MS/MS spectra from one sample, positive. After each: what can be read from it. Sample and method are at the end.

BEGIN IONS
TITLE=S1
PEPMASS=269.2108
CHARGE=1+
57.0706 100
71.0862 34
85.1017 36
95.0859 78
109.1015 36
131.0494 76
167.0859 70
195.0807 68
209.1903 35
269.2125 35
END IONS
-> Ion formula C16H29O3+; adduct and structure open. (p = 0.97). Elutes at 582 s.
Annotated peaks: 57.0706: C4H9+; 71.0862: C5H11+ (loss of C11H18O3); 85.1017: C6H13+ (loss of C10H16O3); 95.0859: C7H11+ (loss of C9H18O3); 109.1015: C8H13+ (loss of C8H16O3); 209.1903: C14H25O+ (loss of C2H4O2); 269.2125: C16H29O3+ (precursor)

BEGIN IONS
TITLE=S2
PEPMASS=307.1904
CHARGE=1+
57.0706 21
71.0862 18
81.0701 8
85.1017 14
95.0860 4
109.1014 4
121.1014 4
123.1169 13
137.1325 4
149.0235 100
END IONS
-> C18H27O4+; most likely C18H26O4 as [M+H]+. No structure assigned. (p = 0.95). Elutes at 612 s.
Annotated peaks: 57.0706: C4H9+; 71.0862: C5H11+; 81.0701: C6H9+; 85.1017: C6H13+; 95.0860: C7H11+; 109.1014: C8H13+ (loss of C10H14O4); 121.1014: C9H13+ (loss of C9H14O4); 123.1169: C9H15+ (loss of C9H12O4); 137.1325: C10H17+ (loss of C8H10O4); 149.0235: C8H5O3+ (loss of C10H22O)
Ranked candidates for C18H26O4 [M+H]+: Monoisodecyl phthalate, CC(C)CCCCCCCOC(=O)c1ccccc1C(=O)O 11%; other 89%

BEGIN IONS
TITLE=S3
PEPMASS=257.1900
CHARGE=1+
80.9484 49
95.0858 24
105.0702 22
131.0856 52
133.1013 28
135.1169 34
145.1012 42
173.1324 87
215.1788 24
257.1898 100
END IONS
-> Ion formula C18H25O+; adduct and structure open. (p = 1.00). Elutes at 621 s.
Annotated peaks: 95.0858: C7H11+ (loss of C11H14O); 105.0702: C8H9+ (loss of C10H16O); 131.0856: C10H11+ (loss of C8H14O); 133.1013: C10H13+ (loss of C8H12O); 135.1169: C10H15+ (loss of C8H10O); 145.1012: C11H13+ (loss of C7H12O); 173.1324: C13H17+ (loss of C5H8O); 257.1898: C18H25O+ (precursor)

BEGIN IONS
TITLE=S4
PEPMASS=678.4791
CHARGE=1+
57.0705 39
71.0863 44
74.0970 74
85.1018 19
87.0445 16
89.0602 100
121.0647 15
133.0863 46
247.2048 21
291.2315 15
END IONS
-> Ion formula C35H68NO11+; adduct and structure open. (p = 0.99). Elutes at 615 s.
Annotated peaks: 57.0705: C4H9+; 71.0863: C5H11+; 85.1018: C6H13+; 87.0445: C4H7O2+; 89.0602: C4H9O2+; 121.0647: C8H9O+; 133.0863: C6H13O3+

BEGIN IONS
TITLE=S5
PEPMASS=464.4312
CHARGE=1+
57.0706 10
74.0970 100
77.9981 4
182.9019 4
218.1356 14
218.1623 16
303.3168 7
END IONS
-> No confident match or formula. Elutes at 677 s.

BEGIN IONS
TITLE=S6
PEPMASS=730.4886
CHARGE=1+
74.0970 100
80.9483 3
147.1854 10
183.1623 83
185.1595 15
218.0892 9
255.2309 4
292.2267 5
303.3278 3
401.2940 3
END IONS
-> Not annotated. Elutes at 637 s.

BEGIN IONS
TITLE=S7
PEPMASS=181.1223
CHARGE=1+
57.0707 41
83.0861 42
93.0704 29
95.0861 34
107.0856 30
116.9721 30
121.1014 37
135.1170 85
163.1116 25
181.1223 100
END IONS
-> Ion formula C11H17O2+; adduct and structure open. (p = 1.00). Elutes at 595 s.
Annotated peaks: 57.0707: C4H9+ (loss of C7H8O2); 83.0861: C6H11+ (loss of C5H6O2); 93.0704: C7H9+ (loss of C4H8O2); 95.0861: C7H11+ (loss of C4H6O2); 107.0856: C8H11+ (loss of C3H6O2); 121.1014: C9H13+ (loss of C2H4O2); 135.1170: C10H15+ (loss of CH2O2); 163.1116: C11H15O+ (loss of H2O); 181.1223: C11H17O2+ (precursor)

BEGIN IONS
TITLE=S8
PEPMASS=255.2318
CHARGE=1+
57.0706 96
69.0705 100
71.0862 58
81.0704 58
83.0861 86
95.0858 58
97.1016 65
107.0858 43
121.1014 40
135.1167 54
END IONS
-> Ion formula C16H31O2+; adduct and structure open. (p = 1.00). Elutes at 590 s.
Annotated peaks: 57.0706: C4H9+ (loss of C12H22O2); 69.0705: C5H9+ (loss of C11H22O2); 71.0862: C5H11+ (loss of C11H20O2); 81.0704: C6H9+ (loss of C10H22O2); 83.0861: C6H11+ (loss of C10H20O2); 95.0858: C7H11+ (loss of C9H20O2); 97.1016: C7H13+ (loss of C9H18O2); 107.0858: C8H11+ (loss of C8H20O2); 121.1014: C9H13+ (loss of C7H18O2); 135.1167: C10H15+ (loss of C6H16O2)

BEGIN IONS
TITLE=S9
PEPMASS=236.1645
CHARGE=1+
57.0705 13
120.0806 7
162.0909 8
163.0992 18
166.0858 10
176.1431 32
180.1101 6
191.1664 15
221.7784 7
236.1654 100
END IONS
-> Ion formula C14H22NO2+; adduct and structure open. (p = 0.96). Elutes at 610 s.
Annotated peaks: 57.0705: C4H9+ (loss of C10H13NO2); 120.0806: C8H10N+ (loss of C6H12O2); 162.0909: C10H12NO+ (loss of C4H10O); 163.0992: C10H13NO+•; 176.1431: C12H18N+ (loss of C2H4O2); 236.1654: C14H22NO2+ (precursor)
Ranked candidates for C14H21NO2 [M+H]+: 2,6-ditert-butyl-4-nitrosophenol, CC(C)(C)c1cc(N=O)cc(C(C)(C)C)c1O 30%; other 70%

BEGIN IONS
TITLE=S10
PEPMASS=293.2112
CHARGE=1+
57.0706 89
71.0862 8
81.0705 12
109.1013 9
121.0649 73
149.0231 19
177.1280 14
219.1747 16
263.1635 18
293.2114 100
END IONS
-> Ion formula C18H29O3+; adduct and structure open. (p = 0.99). Elutes at 598 s.
Annotated peaks: 57.0706: C4H9+; 71.0862: C5H11+; 81.0705: C6H9+; 109.1013: C8H13+ (loss of C10H16O3); 121.0649: C8H9O+ (loss of C10H20O2); 177.1280: C12H17O+ (loss of C6H12O2); 219.1747: C15H23O+ (loss of C3H6O2); 293.2114: C18H29O3+ (precursor)

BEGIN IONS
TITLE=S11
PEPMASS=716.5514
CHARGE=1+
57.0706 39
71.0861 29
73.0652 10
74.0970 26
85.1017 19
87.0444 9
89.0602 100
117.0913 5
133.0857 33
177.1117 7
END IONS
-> Ion formula C36H78NO12+; adduct and structure open. (p = 0.99). Elutes at 653 s.
Annotated peaks: 57.0706: C4H9+; 71.0861: C5H11+; 73.0652: C4H9O+; 85.1017: C6H13+; 87.0444: C4H7O2+; 89.0602: C4H9O2+; 117.0913: C6H13O2+; 133.0857: C6H13O3+

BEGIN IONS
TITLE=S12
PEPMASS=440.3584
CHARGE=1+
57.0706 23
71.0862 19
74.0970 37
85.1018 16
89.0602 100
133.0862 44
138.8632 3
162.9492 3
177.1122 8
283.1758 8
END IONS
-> Ion formula C22H50NO7+; adduct and structure open. Class: Organooxygen compounds. (p = 1.00). Elutes at 593 s.
Annotated peaks: 57.0706: C4H9+; 71.0862: C5H11+; 85.1018: C6H13+; 89.0602: C4H9O2+; 133.0862: C6H13O3+; 177.1122: C8H17O4+; 283.1758: C12H27O7+ (loss of C10H23N)

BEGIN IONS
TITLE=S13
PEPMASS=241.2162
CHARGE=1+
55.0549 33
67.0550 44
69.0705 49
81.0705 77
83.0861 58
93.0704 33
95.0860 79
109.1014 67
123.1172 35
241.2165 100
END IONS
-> Ion formula C15H29O2+; adduct and structure open. (p = 0.99). Elutes at 596 s.
Annotated peaks: 55.0549: C4H7+ (loss of C11H22O2); 67.0550: C5H7+ (loss of C10H22O2); 69.0705: C5H9+ (loss of C10H20O2); 81.0705: C6H9+ (loss of C9H20O2); 83.0861: C6H11+ (loss of C9H18O2); 93.0704: C7H9+ (loss of C8H20O2); 95.0860: C7H11+ (loss of C8H18O2); 109.1014: C8H13+ (loss of C7H16O2); 123.1172: C9H15+ (loss of C6H14O2); 241.2165: C15H29O2+ (precursor)

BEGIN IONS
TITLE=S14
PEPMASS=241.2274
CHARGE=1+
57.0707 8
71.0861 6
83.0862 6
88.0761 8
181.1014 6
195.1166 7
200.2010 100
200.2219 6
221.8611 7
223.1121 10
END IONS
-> Ion formula C14H29N2O+; adduct and structure open. (p = 0.95). Elutes at 582 s.
Annotated peaks: 57.0707: C4H9+ (loss of C10H20N2O); 71.0861: C5H11+ (loss of C9H18N2O); 83.0862: C6H11+ (loss of C8H18N2O); 88.0761: C4H10NO+ (loss of C10H19N); 200.2010: C12H26NO+ (loss of C2H3N)

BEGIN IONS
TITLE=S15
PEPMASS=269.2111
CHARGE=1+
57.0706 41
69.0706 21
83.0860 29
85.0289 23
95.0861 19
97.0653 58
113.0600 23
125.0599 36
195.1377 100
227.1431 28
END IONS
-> Ion formula C16H29O3+; adduct and structure open. (p = 1.00). Elutes at 609 s.
Annotated peaks: 57.0706: C4H9+; 69.0706: C5H9+; 83.0860: C6H11+ (loss of C10H18O3); 85.0289: C4H5O2+ (loss of C12H24O); 95.0861: C7H11+ (loss of C9H18O3); 97.0653: C6H9O+ (loss of C10H20O2); 113.0600: C6H9O2+ (loss of C10H20O); 125.0599: C7H9O2+ (loss of C9H20O); 195.1377: C12H19O2+ (loss of C4H10O)

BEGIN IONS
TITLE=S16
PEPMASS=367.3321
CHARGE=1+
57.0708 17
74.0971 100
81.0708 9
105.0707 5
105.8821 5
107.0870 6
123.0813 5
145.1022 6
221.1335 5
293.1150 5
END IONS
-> Ion formula C22H43N2O2+; adduct and structure open. (p = 0.99). Elutes at 579 s.
Annotated peaks: 57.0708: C4H9+; 74.0971: C4H12N+; 81.0708: C6H9+; 105.0707: C8H9+; 123.0813: C8H11O+; 145.1022: C11H13+

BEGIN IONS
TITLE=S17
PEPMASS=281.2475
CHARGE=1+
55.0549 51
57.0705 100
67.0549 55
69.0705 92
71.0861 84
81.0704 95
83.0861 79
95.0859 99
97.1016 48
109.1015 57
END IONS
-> Ion formula C18H33O2+; adduct and structure open. (p = 1.00). Elutes at 580 s.
Annotated peaks: 55.0549: C4H7+; 57.0705: C4H9+; 67.0549: C5H7+; 69.0705: C5H9+; 71.0861: C5H11+; 81.0704: C6H9+; 83.0861: C6H11+ (loss of C12H22O2); 95.0859: C7H11+ (loss of C11H22O2); 97.1016: C7H13+ (loss of C11H20O2); 109.1015: C8H13+ (loss of C10H20O2)
Ranked candidates for C18H34O3 [M+H-H2O]+: 10-Oxooctadecanoic acid, CCCCCCCCC(=O)CCCCCCCCC(=O)O 30%; FA 18:1+1O, CCCCCCCCC1OC1CCCCCCCC(=O)O 3%; other 67%

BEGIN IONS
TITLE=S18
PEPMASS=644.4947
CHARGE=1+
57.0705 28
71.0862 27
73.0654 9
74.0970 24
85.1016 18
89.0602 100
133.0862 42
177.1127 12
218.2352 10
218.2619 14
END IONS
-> Ion formula C32H70NO11+; adduct and structure open. Class: Organooxygen compounds. (p = 0.99). Elutes at 625 s.
Annotated peaks: 57.0705: C4H9+; 71.0862: C5H11+; 73.0654: C4H9O+; 85.1016: C6H13+; 89.0602: C4H9O2+; 133.0862: C6H13O3+; 177.1127: C8H17O4+

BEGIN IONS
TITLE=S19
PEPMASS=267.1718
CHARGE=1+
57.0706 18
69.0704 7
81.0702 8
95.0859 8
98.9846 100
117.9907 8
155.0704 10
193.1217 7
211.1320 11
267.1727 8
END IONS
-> C12H28O4P+; most likely C12H27O4P as [M+H]+. No structure assigned. (p = 0.91). Elutes at 594 s.
Annotated peaks: 57.0706: C4H9+; 69.0704: C5H9+ (loss of C7H19O4P); 81.0702: C6H9+ (loss of C6H19O4P); 95.0859: C7H11+ (loss of C5H17O4P); 98.9846: H4O4P+ (loss of C12H24); 267.1727: C12H28O4P+ (precursor)
Ranked candidates for C12H27O4P [M+H]+: Tributyl phosphate, CCCCOP(=O)(OCCCC)OCCCC 10%; butyl 2-ethylhexyl hydrogen phosphate, CCCCOP(=O)(O)OCC(CC)CCCC 4%; other 86%

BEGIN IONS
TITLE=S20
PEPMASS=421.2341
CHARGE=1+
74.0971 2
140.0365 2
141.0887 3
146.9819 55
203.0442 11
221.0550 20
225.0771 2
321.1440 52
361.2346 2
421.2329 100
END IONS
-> C18H39NaO7P+; most likely C18H39O7P as [M+Na]+. No structure assigned. (p = 1.00). Elutes at 604 s.
Annotated peaks: 141.0887: C6H14NaO2+; 146.9819: C2H5NaO4P+; 203.0442: C6H13NaO4P+; 221.0550: C6H15NaO5P+; 321.1440: C12H27NaO6P+ (loss of C6H12O); 421.2329: C18H39NaO7P+ (precursor)
Ranked candidates for C18H39O7P [M+Na]+: Tri(butoxyethyl)phosphate, CCCCOCCOP(=O)(OCCOCCCC)OCCOCCCC 17%; other 83%

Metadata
Source given for the study: environmental samples
Acquired on: Q Exactive
Study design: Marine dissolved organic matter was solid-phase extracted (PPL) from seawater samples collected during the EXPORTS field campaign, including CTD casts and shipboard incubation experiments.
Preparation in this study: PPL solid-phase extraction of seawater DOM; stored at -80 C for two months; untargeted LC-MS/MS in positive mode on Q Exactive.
Method: LC-MS/MS positive mode, Q Exactive
Material: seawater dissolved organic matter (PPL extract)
Setting: shipboard incubation experiment
Title: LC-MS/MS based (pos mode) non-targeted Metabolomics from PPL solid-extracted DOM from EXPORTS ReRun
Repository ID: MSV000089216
